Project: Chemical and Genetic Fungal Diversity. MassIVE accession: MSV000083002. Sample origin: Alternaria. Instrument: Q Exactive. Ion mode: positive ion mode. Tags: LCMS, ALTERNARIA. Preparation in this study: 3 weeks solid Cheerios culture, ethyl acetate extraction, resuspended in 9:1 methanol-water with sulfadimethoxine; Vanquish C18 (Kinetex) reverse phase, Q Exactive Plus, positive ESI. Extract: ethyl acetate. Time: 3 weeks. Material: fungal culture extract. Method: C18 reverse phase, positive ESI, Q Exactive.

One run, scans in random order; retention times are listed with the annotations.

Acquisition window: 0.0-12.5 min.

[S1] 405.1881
tall (above 30% of base peak): [345.1671 [C18H26NaO5+ (C2H4O2 lost)] / 405.1867 [precursor]]
short (below 10%): [81.0699 [C6H9+] / 109.0649 [C7H9O+] / 119.0855 / 124.0394 / 137.0597 [C8H9O2+] / 145.1012 [C11H13+] / 185.1172 [C10H17O3+] / 187.1481 [C14H19+] / 346.1706 / 364.0687 / 387.1764 / 387.2164]
Annotation: C20H30NaO7+; most likely C20H30O7 as [M+Na]+. No structure assigned. Elutes at 4.3 min.
Chance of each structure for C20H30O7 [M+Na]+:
  5% CC(=O)OCC1(C)C(OC(C)=O)CCC2(C)C(CCC(=O)O)C(=O)CCC12
  4% COC1C=C(C)CC(O)C2(O)C(CC2(C)COC(C)=O)C(COC(C)=O)=C1
  4% CC(=O)OCC12CCC(C)=CC1OC1C(O)C(OC(C)=O)C2(C)C1(C)CO
  87% none of these

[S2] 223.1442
tall (above 30% of base peak): [177.1390 [C11H17N2+ (CH2O2 lost)] / 205.1342 [C12H17N2O+ (H2O lost)] / 223.1449 [precursor]]
medium (10-30%): [149.0234 / 205.0865]
short (below 10%): [113.9637 / 149.0599 [C9H9O2+ (C3H10N2 lost)] / 159.1169 / 159.9692 / 162.0913 [C10H12NO+ (C2H7NO lost)] / 163.1232 [C10H15N2+ (C2H4O2 lost)] / 181.0860 / 205.0496 / 206.1371]
Annotation: The ion is C12H19N2O2+. Elutes at 3.6 min.

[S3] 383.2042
tall (above 30% of base peak): [383.2041 [precursor]]
medium (10-30%): [365.1935 [C18H30NaO6+ (H2O lost)]]
short (below 10%): [169.0838 [C7H14NaO3+] / 195.0999 [C9H16NaO3+] / 219.0992 [C11H16NaO3+] / 220.1025 / 235.0954 / 329.2105 / 347.1830 / 364.1810 / 366.1969]
Annotation: The ion is C18H32NaO7+. Elutes at 3.0 min.

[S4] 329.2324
tall (above 30% of base peak): [81.0699 [C6H9+] / 95.0856 [C7H11+] / 121.1012 / 137.0598 [C8H9O2+] / 147.1169 [C11H15+] / 275.2007 [C18H27O2+ (3 H2O lost)] / 293.2116 [C18H29O3+ (2 H2O lost)]]
medium (10-30%): [67.0544 [C5H7+] / 93.0699 [C7H9+] / 107.0856 [C8H11+] / 109.0649 [C7H9O+] / 123.1168 [C9H15+] / 201.1487 [C11H21O3+] / 257.1902 [C18H25O+ (H8O4 lost)]]
Annotation: The ion is C18H33O5+. Elutes at 3.7 min.

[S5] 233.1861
tall (above 30% of base peak): [86.0965 [C5H12N+] / 128.1071 [C7H14NO+] / 144.0445 / 146.1177 [C7H16NO2+ (C4H9NO lost)] / 188.1283 [C9H18NO3+ (C2H7N lost)]]
medium (10-30%): [72.0455]
short (below 10%): [87.1008 / 129.1106 / 147.1213 / 177.0910 / 188.0709 / 189.1317 / 205.0838 / 215.0796]
Annotation: The ion is C11H25N2O3+. Elutes at 2.6 min.
Chance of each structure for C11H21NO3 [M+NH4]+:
  18% 7-(butanoylamino)heptanoic acid, CCCC(=O)NCCCCCCC(=O)O
  82% none of these

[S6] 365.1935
tall (above 30% of base peak): [365.1934 [precursor]]
medium (10-30%): [193.0837 [C9H14NaO3+] / 195.0994 [C9H16NaO3+] / 347.1830 [C18H28NaO5+ (H2O lost)]]
short (below 10%): [219.0656 / 220.0691 / 261.0760 / 262.0792 / 264.0585 / 306.0691 / 307.1518 [C15H24NaO5+ (C3H6O lost)] / 329.2110 / 347.2196 / 348.1854]
Annotation: The ion is C18H30NaO6+. Elutes at 3.6 min.

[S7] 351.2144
tall (above 30% of base peak): [351.2138 [precursor]]
medium (10-30%): [333.2036 [C18H30NaO4+ (H2O lost)]]
short (below 10%): [81.0682 / 193.0840 [C9H14NaO3+] / 194.0871 / 227.0819 / 304.0725 / 305.0806 / 315.0651 / 315.1934 / 333.0757 / 333.1687 / 334.0789 / 334.2061]
Annotation: C18H32NaO5+; most likely C18H32O5 as [M+Na]+. No structure assigned. Elutes at 3.9 min.

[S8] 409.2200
tall (above 30% of base peak): [349.1984 [C18H30NaO5+ (C2H4O2 lost)] / 409.2193 [precursor]]
medium (10-30%): [221.1148 [C11H18NaO3+] / 331.1879 [C18H28NaO4+ (C2H6O3 lost)]]
short (below 10%): [193.0836 [C9H14NaO3+] / 211.0944 / 229.0748 / 332.1914 / 348.1859 / 350.2020 / 367.1792 / 368.1825 / 373.1994 / 391.2106 [C20H32NaO6+ (H2O lost)]]
Annotation: C20H34NaO7+; most likely C20H34O7 as [M+Na]+. No structure assigned. Elutes at 4.4 min.

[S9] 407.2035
tall (above 30% of base peak): [347.1832 [C18H28NaO5+ (C2H4O2 lost)] / 407.2027 [precursor]]
medium (10-30%): [389.1949 [C20H30NaO6+ (H2O lost)]]
short (below 10%): [135.0825 / 137.0617 / 177.0887 [C9H14NaO2+] / 207.0987 [C10H16NaO3+] / 316.0732 / 329.1728 [C18H26NaO4+ (C2H6O3 lost)] / 345.2039 [C19H30NaO4+ (CH2O3 lost)] / 348.1867 / 365.1635 / 390.1977 / 390.2636]
Annotation: The ion is C20H32NaO7+. Elutes at 4.1 min.

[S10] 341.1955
tall (above 30% of base peak): [135.0805 [C9H11O+] / 137.0598 [C8H9O2+] / 153.0910 [C9H13O2+] / 171.1017 [C9H15O3+] / 323.1859 [C18H27O5+ (H2O lost)]]
medium (10-30%): [81.0700 [C6H9+] / 93.0700 [C7H9+] / 95.0855 [C7H11+] / 107.0856 [C8H11+] / 109.0649 [C7H9O+] / 127.0755 [C7H11O2+] / 139.0755 [C8H11O2+] / 287.1641 [C18H23O3+ (3 H2O lost)] / 305.1753 [C18H25O4+ (2 H2O lost)]]
Annotation: The ion is C18H29O6+. Elutes at 3.7 min.

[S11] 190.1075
tall (above 30% of base peak): [137.0597 [C8H9O2+ (2 H2O + NH3 lost)] / 155.0702 [C8H11O3+ (H2O + NH3 lost)] / 173.0809 [C8H13O4+ (NH3 lost)]]
medium (10-30%): [109.0648 [C7H9O+ (CH7NO3 lost)] / 127.0753 [C7H11O2+ (CH5NO2 lost)] / 162.0549 / 167.9771]
short (below 10%): [81.0699 [C6H9+] / 111.0441 [C6H7O2+ (C2H9NO2 lost)] / 125.0961 / 139.9821 / 149.0234 / 163.0753 / 174.0840]
Annotation: C8H16NO4+; most likely C8H12O4 as [M+NH4]+. No structure assigned. Elutes at 1.1 min.

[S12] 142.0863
tall (above 30% of base peak): [100.0757 [C5H10NO+ (C2H2O lost)] / 142.0863 [precursor]]
medium (10-30%): [83.0492 [C5H7O+ (C2H5NO lost)] / 97.0649 [C6H9O+ (CH3NO lost)] / 111.0441 [C6H7O2+ (CH5N lost)] / 113.9638 / 125.0234 / 131.9744]
short (below 10%): [55.0546 [C4H7+ (C3H5NO2 lost)] / 72.9372 / 81.0699 [C6H9+ (CH3NO2 lost)] / 90.9477 / 100.0394 [C4H6NO2+ (C3H6 lost)] / 125.0598 [C7H9O2+ (NH3 lost)]]
Annotation: The ion is C7H12NO2+. Elutes at 0.5 min.

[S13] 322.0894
tall (above 30% of base peak): [143.0316 [C4H8NaO4+] / 202.0476 [C9H9NNaO3+] / 322.0898 [precursor]]
medium (10-30%): [149.0237 [C8H5O3+] / 163.1117 [C11H15O+] / 238.9638 / 256.9743 / 263.0551 [C13H11O6+ (H6NNaO lost)] / 263.2364 / 272.0803 / 274.9984 / 291.0289 / 298.9838 / 303.9905]
Annotation: C13H17NNaO7+; most likely C13H17NO7 as [M+Na]+. No structure assigned. Elutes at 1.6 min.
Chance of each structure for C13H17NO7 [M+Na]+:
  11% O=CC(Nc1ccc(C(=O)O)cc1)C(O)C(O)C(O)CO (in silico)
  4% Nc1ccc(C(=O)OC(C=O)C(O)C(O)C(O)CO)cc1
  3% O=C(O)c1ccccc1NC1OC(CO)C(O)C(O)C1O
  82% none of these

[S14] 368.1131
tall (above 30% of base peak): [289.0497 / 307.0602 [C18H11O5+ (C2H7NO lost)] / 315.0654 [C20H11O4+ (2 H2O + NH3 lost)] / 333.0754 [C20H13O5+ (H2O + NH3 lost)]]
medium (10-30%): [291.0655 [C18H11O4+ (C2H7NO2 lost)] / 308.0635 / 332.0916 [C20H14NO4+ (2 H2O lost)] / 368.1129 [precursor]]
short (below 10%): [263.0703 [C17H11O3+] / 287.0704 [C19H11O3+ (CH7NO3 lost)] / 290.0529 / 305.0801 [C19H13O4+ (CH5NO2 lost)] / 316.0687 / 334.0798]
Annotation: C20H18NO6+; most likely C20H17NO6 as [M+H]+. No structure assigned. Class: Naphthacenes. Elutes at 2.6 min.
Chance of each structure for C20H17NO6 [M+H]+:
  9% CC(O)C1(N)CC(=O)c2c(O)c3c(c(O)c2C1)C(=O)c1ccccc1C3=O (in silico)
  5% CC(=O)C1Cc2c(O)c3c(c(O)c2C(N)(O)C1)C(=O)c1ccccc1C3=O
  5% NCC(=O)C1Cc2c(O)c3c(c(O)c2C(O)C1)C(=O)c1ccccc1C3=O
  81% none of these

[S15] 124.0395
tall (above 30% of base peak): [124.0394 [precursor]]
short (below 10%): [67.0544 / 69.0336 [C4H5O+ (C2HNO lost)] / 79.0179 [C5H3O+ (CH3NO lost)] / 79.0543 / 80.0495 [C5H6N+ (CO2 lost)] / 81.0699 / 83.0491 / 95.0492 / 96.0444 [C5H6NO+ (CO lost)] / 97.0285 [C5H5O2+ (HCN lost)] / 97.0649 / 107.0603]
Annotation: C6H6NO2+; most likely C6H5NO2 as [M+H]+. No structure assigned. Elutes at 0.5 min.
Chance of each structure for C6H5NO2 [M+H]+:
  36% nicotinic acid, O=C(O)c1cccnc1
  7% Isonicotinic acid, O=C(O)c1ccncc1
  57% none of these

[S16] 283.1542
tall (above 30% of base peak): [109.0649 [C7H9O+] / 137.0598 [C8H9O2+] / 229.1224 [C15H17O2+ (3 H2O lost)] / 247.1329 [C15H19O3+ (2 H2O lost)]]
medium (10-30%): [81.0700 [C6H9+] / 147.0805 [C10H11O+] / 201.1275 [C14H17O+ (CH6O4 lost)] / 211.1119 [C15H15O+ (H8O4 lost)] / 265.1435 [C15H21O4+ (H2O lost)]]
short (below 10%): [97.0649 [C6H9O+] / 165.0910 [C10H13O2+] / 183.1170 [C14H15+] / 193.1013 [C15H13+ (H10O5 lost)] / 230.1259]
Annotation: The ion is C15H23O5+. Elutes at 3.4 min.

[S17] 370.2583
tall (above 30% of base peak): [137.0962 [C9H13O+] / 147.0653 [C6H11O4+] / 153.0910 [C9H13O2+] / 171.1017 [C9H15O3+] / 352.2494 [C20H34NO4+ (H2O lost)]]
medium (10-30%): [101.0598 [C5H9O2+] / 111.0442 [C6H7O2+] / 129.0547 [C6H9O3+] / 135.0806 [C9H11O+] / 157.1011 [C12H13+] / 271.1687 [C18H23O2+ (C2H13NO3 lost)] / 289.1800 [C18H25O3+ (C2H11NO2 lost)] / 307.1904 [C18H27O4+ (C2H9NO lost)] / 325.2014 [C18H29O5+ (C2H7N lost)]]
Annotation: The ion is C20H36NO5+. Elutes at 3.9 min.

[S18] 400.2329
tall (above 30% of base peak): [137.0598 [C8H9O2+] / 323.1853 [C18H27O5+ (C2H7NO2 lost)]]
medium (10-30%): [81.0700 [C6H9+] / 109.0649 [C7H9O+] / 127.0754 [C7H11O2+] / 135.0805 [C9H11O+] / 177.0911 [C11H13O2+] / 305.1747 [C18H25O4+ (C2H9NO3 lost)] / 324.1886]
short (below 10%): [95.0492 [C6H7O+] / 107.0492 [C7H7O+] / 131.0856 [C10H11+] / 195.1016 [C11H15O3+] / 287.1643 [C18H23O3+]]
Annotation: C20H34NO7+; most likely C20H30O7 as [M+NH4]+. No structure assigned. Elutes at 4.4 min.

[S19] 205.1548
tall (above 30% of base peak): [100.0757 [C5H10NO+]]
medium (10-30%): [160.0968 [C7H14NO3+ (C2H7N lost)] / 188.0342]
short (below 10%): [101.0791 / 142.0863 [C7H12NO2+ (C2H9NO lost)] / 165.0661 / 187.0752]
Annotation: The ion is C9H21N2O3+. Elutes at 0.5 min.

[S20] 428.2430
tall (above 30% of base peak): [428.2430 [precursor]]
medium (10-30%): [410.2325 [C25H32NO4+ (H2O lost)]]
short (below 10%): [81.0699 / 118.0862 [C5H12NO2+] / 137.0595 / 273.0759 [C15H13O5+] / 338.2123 [C22H28NO2+ (C3H6O3 lost)] / 392.2211 / 411.2361]
Annotation: The ion is C25H34NO5+. Elutes at 4.1 min.
Chance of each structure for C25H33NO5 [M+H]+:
  5% Nitrobisabosqual A, CC(C)=CCCC1(C)Oc2cc3c(c4c2C2C(O4)C(C)(O)CCC21)CN(CCO)C3=O
  4% Cytochalasin Z11, C=C1C(C)C2C(Cc3ccccc3)NC(=O)C2(O)C(C=CCC(C)C(=O)C(C)O)C1O
  3% COc1ccc(C(O)CN2CCC3(CC2)CC(O)c2cc(C)c(C)cc2O3)cc1OC
  3% CC1C=CC2C(C)(C)C(O)CCC2(C)C12Cc1c(O)cc3c(c1O2)CN(CCO)C3=O (in silico)
  85% none of these

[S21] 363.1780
tall (above 30% of base peak): [345.1673 [C18H26NaO5+ (H2O lost)] / 363.1776 [precursor]]
short (below 10%): [71.0493 [C4H7O+] / 107.0856 [C8H11+] / 125.0962 [C8H13O+] / 127.1118 [C8H15O+] / 145.1012 [C11H13+] / 147.1169 [C11H15+] / 173.0961 [C12H13O+] / 187.1482 [C14H19+] / 191.1068 [C12H15O2+] / 327.1956 / 345.2055 / 346.1706]
Annotation: C18H28NaO6+; most likely C18H28O6 as [M+Na]+. No structure assigned. Elutes at 4.2 min.

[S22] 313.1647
tall (above 30% of base peak): [81.0700 [C6H9+] / 95.0856 [C7H11+] / 109.0649 [C7H9O+] / 123.0805 [C8H11O+] / 137.0598 [C8H9O2+] / 151.0752 [C9H11O2+] / 225.0314 / 259.1330 [C16H19O3+ (3 H2O lost)] / 276.2041 / 277.1437 [C16H21O4+ (2 H2O lost)] / 294.2144 / 295.0370 / 295.1533 [C16H23O5+ (H2O lost)] / 313.1627 [precursor]]
Annotation: C16H25O6+; most likely C16H24O6 as [M+H]+. No structure assigned. Elutes at 3.6 min.
Chance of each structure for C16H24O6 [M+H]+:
  6% COC1=C(OC)C(O)C(CC=C(C)CCC(=O)O)C(C)C1=O
  4% ciguatoxin ABC ring fragment, OCC(O)C=CC1C=CCC2OC3CCCOC3C(O)C2O1
  3% Pyrenophorol, CC1CCC(O)C=CC(=O)OC(C)CCC(O)C=CC(=O)O1
  87% none of these

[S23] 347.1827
tall (above 30% of base peak): [329.1720 [C18H26NaO4+ (H2O lost)] / 347.1825 [precursor]]
medium (10-30%): [330.1754]
Annotation: C18H28NaO5+; most likely C18H28O5 as [M+Na]+. No structure assigned. Elutes at 4.2 min.
Chance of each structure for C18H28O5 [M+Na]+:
  12% Hymeglusin, CC(=CC(=O)O)C=C(C)CC(C)CCCCC1OC(=O)C1CO
  7% CCC1C(=O)CC(O)C1C=CC(O)CC=CCCCCC(=O)O
  4% CCC(O)C=CC1C(O)CC(=O)C1CC=CCCCCC(=O)O
  4% CCC=CCC1C(O)CC(=O)C1C=CC(O)CCCCC(=O)O
  73% none of these

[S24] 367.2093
tall (above 30% of base peak): [367.2087 [precursor]]
medium (10-30%): [349.1984 [C18H30NaO5+ (H2O lost)]]
short (below 10%): [81.0698 [C6H9+] / 93.0700 [C7H9+] / 95.0855 [C7H11+] / 109.0649 [C7H9O+] / 133.1010 / 137.0597 [C8H9O2+] / 153.0908 / 179.1052 [C9H16NaO2+] / 330.2094 / 348.1834 / 348.2215 / 350.2018]
Annotation: C18H32NaO6+; most likely C18H32O6 as [M+Na]+. No structure assigned. Elutes at 4.0 min.
Chance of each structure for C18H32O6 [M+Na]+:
  8% delta14-9-PhytoF, CCC(O)C=CC(O)C1CC(O)C(CCCCCCCC(=O)O)O1
  8% delta14-10-PhytoF, CCC(O)C=CC1OC(C(O)CCCCCCCC(=O)O)CC1O
  5% delta10-13-PhytoF, CCC1OC(C(O)C=CC(O)CCCCCCCC(=O)O)CC1O
  3% FA 18:2+4O, CCC(O)C1CC(O)C(C=CC(O)CCCCCCCC(=O)O)O1
  76% none of these

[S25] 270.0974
tall (above 30% of base peak): [120.0445 [C7H6NO+] / 138.0551 [C7H8NO2+]]
medium (10-30%): [57.0338 [C3H5O+] / 73.0285 [C3H5O2+] / 85.0285 [C4H5O2+] / 115.0391 [C5H7O3+] / 133.0497 [C5H9O4+] / 165.0547 [C9H9O3+] / 198.0551 [C12H8NO2+ (H8O4 lost)] / 216.0657 [C12H10NO3+ (3 H2O lost)] / 234.0762 [C12H12NO4+ (2 H2O lost)] / 247.0268]
short (below 10%): [55.0182 [C3H3O+] / 230.0788]
Annotation: C12H16NO6+; most likely C12H15NO6 as [M+H]+. No structure assigned. Elutes at 2.8 min.
Chance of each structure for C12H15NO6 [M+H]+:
  8% O=C(O)c1ccccc1NC1OC(CO)C(O)C1O
  6% 2-[(3,4,5-trihydroxyoxan-2-yl)amino]benzoic acid, O=C(O)c1ccccc1NC1OCC(O)C(O)C1O
  86% none of these

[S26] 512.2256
tall (above 30% of base peak): [512.2252 [precursor]]
medium (10-30%): [324.1205 [C17H19NNaO4+] / 494.2143 [C26H33NNaO7+ (H2O lost)]]
short (below 10%): [132.0444 [C8H6NO+] / 149.0574 [C7H10NaO2+] / 150.0549 [C8H8NO2+] / 198.0526 [C10H9NNaO2+] / 280.1310 [C16H19NNaO2+] / 325.1237 / 450.2237 [C25H33NNaO5+ (CH2O3 lost)] / 468.2346 [C25H35NNaO6+ (CO2 lost)] / 495.2163]
Annotation: Best ion formula, uncertain: C26H35NNaO8+. Elutes at 4.4 min.

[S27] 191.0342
tall (above 30% of base peak): [91.0543 [C7H7+ (C3O4 lost)]]
medium (10-30%): [131.0857 / 145.0285 [C9H5O2+ (CH2O2 lost)] / 146.0601 / 147.0441 [C9H7O2+ (CO2 lost)] / 174.0550 / 191.0350 [precursor]]
short (below 10%): [79.0543 / 103.0543 [C8H7+ (C2O4 lost)] / 107.0492 [C7H7O+ (C3O3 lost)] / 145.1013 / 163.0753 / 167.9772 / 173.0235]
Annotation: The ion is C10H7O4+. Elutes at 3.5 min.
Chance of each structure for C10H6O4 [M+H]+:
  10% 2-oxochromene-6-carboxylic acid, O=C(O)c1ccc2oc(=O)ccc2c1
  90% none of these
